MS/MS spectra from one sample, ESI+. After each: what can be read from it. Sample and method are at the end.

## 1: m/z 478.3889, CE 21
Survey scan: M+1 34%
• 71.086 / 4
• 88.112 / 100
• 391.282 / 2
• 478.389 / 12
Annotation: Tentative composition C29H52NO4+. (p = 0.78). Retention time: 5.7 min.
Peaks: 478.389: C29H52NO4+ precursor; 88.112: C5H14N+; 71.086: C5H11+

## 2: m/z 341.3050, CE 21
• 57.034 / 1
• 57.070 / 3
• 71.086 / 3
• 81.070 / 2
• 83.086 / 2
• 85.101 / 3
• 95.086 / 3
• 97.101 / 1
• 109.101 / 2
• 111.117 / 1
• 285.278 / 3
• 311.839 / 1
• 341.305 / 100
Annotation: Ion formula C21H41O3+; adduct and structure open. (p = 1.00). Retention time: 5.8 min.
Peaks: 341.305: C21H41O3+ precursor; 285.278: C18H37O2+ (C3H4O lost); 111.117: C8H15+; 109.101: C8H13+; 97.101: C7H13+; 95.086: C7H11+; 85.101: C6H13+; 83.086: C6H11+; 81.070: C6H9+; 71.086: C5H11+; 57.070: C4H9+; 57.034: C3H5O+

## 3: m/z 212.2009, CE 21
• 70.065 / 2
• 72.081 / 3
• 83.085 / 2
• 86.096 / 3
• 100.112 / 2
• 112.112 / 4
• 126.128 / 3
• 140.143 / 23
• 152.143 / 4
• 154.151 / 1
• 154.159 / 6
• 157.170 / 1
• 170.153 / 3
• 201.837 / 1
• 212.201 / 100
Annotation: Ion formula C13H26NO+; adduct and structure open. (p = 0.99). Retention time: 5.8 min.
Peaks: 212.201: C13H26NO+ precursor; 170.153: C10H20NO+ (C3H6 lost); 154.159: C10H20N+ (C3H6O lost); 152.143: C10H18N+ (C3H8O lost); 140.143: C9H18N+ (C4H8O lost); 126.128: C8H16N+ (C5H10O lost); 112.112: C7H14N+ (C6H12O lost); 100.112: C6H14N+ (C7H12O lost); 86.096: C5H12N+ (C8H14O lost); 83.085: C6H11+ (C7H15NO lost); 72.081: C4H10N+ (C9H16O lost); 70.065: C4H8N+ (C9H18O lost)

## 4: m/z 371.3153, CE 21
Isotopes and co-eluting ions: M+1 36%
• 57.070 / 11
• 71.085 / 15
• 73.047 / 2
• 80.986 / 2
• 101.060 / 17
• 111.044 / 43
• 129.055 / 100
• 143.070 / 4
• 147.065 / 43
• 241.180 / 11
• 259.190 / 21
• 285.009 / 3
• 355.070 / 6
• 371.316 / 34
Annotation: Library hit: Di(2-ethylhexyl) adipate; C22H42O4; [M+H]+; CCCCC(CC)COC(=O)CCCCC(=O)OCC(CC)CCCC. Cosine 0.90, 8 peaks. Retention time: 5.8 min.
Peaks: 371.316: C22H43O4+ precursor; 259.190: C14H27O4+ (C8H16 lost); 241.180: C14H25O3+ (C8H18O lost); 147.065: C6H11O4+; 129.055: C6H9O3+; 111.044: C6H7O2+; 101.060: C5H9O2+; 71.085: C5H11+; 57.070: C4H9+

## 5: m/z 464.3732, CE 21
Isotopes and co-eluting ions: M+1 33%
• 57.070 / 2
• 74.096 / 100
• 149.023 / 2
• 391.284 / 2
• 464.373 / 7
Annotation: Tentative composition C28H50NO4+. (p = 0.78). Retention time: 5.8 min.
Peaks: 464.373: C28H50NO4+ precursor; 74.096: C4H12N+

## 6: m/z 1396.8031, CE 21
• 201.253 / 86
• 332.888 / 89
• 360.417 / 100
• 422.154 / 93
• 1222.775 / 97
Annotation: No annotation. Retention time: 5.9 min.

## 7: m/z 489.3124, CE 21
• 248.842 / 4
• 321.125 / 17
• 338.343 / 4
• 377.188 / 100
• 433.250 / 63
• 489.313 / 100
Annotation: Likely formula C29H45O4P ([M+H]+, ion C29H46O4P+). (p = 0.92). Retention time: 5.9 min.
Peaks: 489.313: C29H46O4P+ precursor; 433.250: C25H38O4P+ (C4H8 lost); 377.188: C21H30O4P+ (C8H16 lost); 321.125: C17H22O4P+ (C12H24 lost)
Candidates for C29H45O4P [M+H]+, with the chance of each: bis(2,4-ditert-butylphenyl) methyl phosphate, COP(=O)(Oc1ccc(C(C)(C)C)cc1C(C)(C)C)Oc1ccc(C(C)(C)C)cc1C(C)(C)C, p=0.21; other, p=0.79

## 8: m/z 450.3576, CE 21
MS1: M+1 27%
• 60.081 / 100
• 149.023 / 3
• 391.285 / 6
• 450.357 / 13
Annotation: Ion formula C27H48NO4+; adduct and structure open. (p = 0.97). Retention time: 6.0 min.
Peaks: 450.357: C27H48NO4+ precursor; 60.081: C3H10N+

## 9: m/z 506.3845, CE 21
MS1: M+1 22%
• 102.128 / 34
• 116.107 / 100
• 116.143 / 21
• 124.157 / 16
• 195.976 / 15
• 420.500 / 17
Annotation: Ion formula C30H52NO5+; adduct and structure open. Class: Steroids and steroid derivatives. (p = 0.95). Retention time: 6.0 min.
Peaks: 116.143: C7H18N+; 116.107: C6H14NO+; 102.128: C6H16N+

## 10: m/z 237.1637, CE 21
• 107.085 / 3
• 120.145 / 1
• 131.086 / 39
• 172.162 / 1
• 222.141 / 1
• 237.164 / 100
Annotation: Ion formula C18H21+; adduct and structure open. (p = 0.99). Retention time: 6.0 min.
Peaks: 237.164: C18H21+ precursor; 131.086: C10H11+ (C8H10 lost); 107.085: C8H11+ (C10H10 lost)

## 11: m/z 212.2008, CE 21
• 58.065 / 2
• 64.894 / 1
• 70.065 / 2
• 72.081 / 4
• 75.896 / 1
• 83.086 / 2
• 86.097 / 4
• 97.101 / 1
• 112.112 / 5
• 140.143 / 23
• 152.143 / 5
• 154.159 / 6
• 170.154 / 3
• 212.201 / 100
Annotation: Ion formula C13H26NO+; adduct and structure open. (p = 0.99). Retention time: 6.0 min.
Peaks: 212.201: C13H26NO+ precursor; 170.154: C10H20NO+ (C3H6 lost); 154.159: C10H20N+ (C3H6O lost); 152.143: C10H18N+ (C3H8O lost); 140.143: C9H18N+ (C4H8O lost); 112.112: C7H14N+ (C6H12O lost); 97.101: C7H13+ (C6H13NO lost); 86.097: C5H12N+ (C8H14O lost); 83.086: C6H11+ (C7H15NO lost); 72.081: C4H10N+ (C9H16O lost); 70.065: C4H8N+ (C9H18O lost); 58.065: C3H8N+ (C10H18O lost)

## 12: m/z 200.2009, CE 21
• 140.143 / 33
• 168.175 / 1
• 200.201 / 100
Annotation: Likely formula C12H25NO ([M+H]+, ion C12H26NO+). (p = 0.96). Retention time: 6.1 min.
Peaks: 200.201: C12H26NO+ precursor; 140.143: C9H18N+ (C3H8O lost)

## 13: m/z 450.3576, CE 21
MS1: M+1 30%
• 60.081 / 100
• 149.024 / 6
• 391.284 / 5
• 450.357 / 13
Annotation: Ion formula C27H48NO4+; adduct and structure open. (p = 0.97). Retention time: 6.1 min.
Peaks: 450.357: C27H48NO4+ precursor; 391.284: C24H39O4+ (C3H9N lost); 149.024: C8H5O3+; 60.081: C3H10N+

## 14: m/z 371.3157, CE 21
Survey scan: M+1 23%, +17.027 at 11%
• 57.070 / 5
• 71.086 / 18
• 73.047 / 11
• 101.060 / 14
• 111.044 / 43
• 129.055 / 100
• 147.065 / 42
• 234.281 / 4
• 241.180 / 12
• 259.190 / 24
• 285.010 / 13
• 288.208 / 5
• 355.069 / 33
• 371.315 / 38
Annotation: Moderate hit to Di(2-ethylhexyl) adipate, O(CC(CC)CCCC)C(=O)CCCCC(=O)OCC(CC)CCCC; C22H42O4 as [M+H]+. The formula is firmer than the structure. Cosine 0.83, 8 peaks. Retention time: 6.1 min.
Peaks: 371.315: C22H43O4+ precursor; 259.190: C14H27O4+ (C8H16 lost); 241.180: C14H25O3+ (C8H18O lost); 147.065: C6H11O4+; 129.055: C6H9O3+; 111.044: C6H7O2+; 101.060: C5H9O2+; 71.086: C5H11+; 57.070: C4H9+

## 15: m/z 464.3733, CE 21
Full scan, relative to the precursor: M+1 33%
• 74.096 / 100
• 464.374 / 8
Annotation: Tentative composition C28H50NO4+. (p = 0.78). Retention time: 6.1 min.
Peaks: 464.374: C28H50NO4+ precursor; 74.096: C4H12N+

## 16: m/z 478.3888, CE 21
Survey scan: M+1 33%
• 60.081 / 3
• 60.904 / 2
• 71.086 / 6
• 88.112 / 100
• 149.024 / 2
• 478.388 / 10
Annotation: Tentative composition C29H52NO4+. (p = 0.74). Retention time: 6.2 min.
Peaks: 478.388: C29H52NO4+ precursor; 88.112: C5H14N+; 71.086: C5H11+

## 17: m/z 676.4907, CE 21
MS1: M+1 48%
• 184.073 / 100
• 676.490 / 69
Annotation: Likely formula C36H70NO8P ([M+H]+, ion C36H71NO8P+). (p = 0.97). Retention time: 6.2 min.
Peaks: 676.490: C36H71NO8P+ precursor; 184.073: C5H15NO4P+

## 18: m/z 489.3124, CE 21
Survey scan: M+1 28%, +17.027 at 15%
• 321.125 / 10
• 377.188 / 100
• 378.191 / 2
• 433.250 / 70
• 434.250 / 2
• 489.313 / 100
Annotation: Likely formula C29H45O4P ([M+H]+, ion C29H46O4P+). (p = 0.91). Retention time: 6.2 min.
Peaks: 489.313: C29H46O4P+ precursor; 433.250: C25H38O4P+ (C4H8 lost); 377.188: C21H30O4P+ (C8H16 lost); 321.125: C17H22O4P+ (C12H24 lost)
Candidates for C29H45O4P [M+H]+, with the chance of each: bis(2,4-ditert-butylphenyl) methyl phosphate, COP(=O)(Oc1ccc(C(C)(C)C)cc1C(C)(C)C)Oc1ccc(C(C)(C)C)cc1C(C)(C)C, p=0.21; other, p=0.79

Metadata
Organism: Homo sapiens; human cytomegalovirus
Acquired on: Thermo Orbitrap Exploris 240
Method: positive mode, reversed phase C18
Time: 72 hours post infection
Treatment: HCMV infection with vehicle (water)
Strain: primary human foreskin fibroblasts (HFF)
Material: cultured primary fibroblast cells
Run details: dna synthesis inhibtor: H20 Time
Title: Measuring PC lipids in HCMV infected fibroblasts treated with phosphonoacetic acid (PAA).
